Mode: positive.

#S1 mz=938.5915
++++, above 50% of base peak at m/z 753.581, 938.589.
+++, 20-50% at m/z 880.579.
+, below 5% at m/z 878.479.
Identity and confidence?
Lipid PS 48:11 (C54H84NO10P, [M+H]+); chains and positions are not fixed. Estimated probability 0.92. It comes off at 356 s.
Peak assignments: 880.579 C52H83NO8P+ loss of C2H2O2; 938.589 precursor

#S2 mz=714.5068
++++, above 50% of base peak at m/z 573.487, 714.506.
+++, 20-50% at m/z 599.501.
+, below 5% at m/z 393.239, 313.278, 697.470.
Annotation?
[M+H]+ of PE 34:3, C39H72NO8P (rule-based lipid annotation). It comes off at 349 s.
Peak assignments: 573.487 C37H65O4+; 714.506 precursor

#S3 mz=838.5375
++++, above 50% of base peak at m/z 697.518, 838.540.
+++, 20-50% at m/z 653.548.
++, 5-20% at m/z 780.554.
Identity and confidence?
Level 3: PE 44:11 | C49H76NO8P | [M+H]+. It comes off at 358 s.
Peak assignments: 653.548 C43H73O4+; 697.518 C47H69O4+; 838.540 precursor

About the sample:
Run type: pooled QC
Data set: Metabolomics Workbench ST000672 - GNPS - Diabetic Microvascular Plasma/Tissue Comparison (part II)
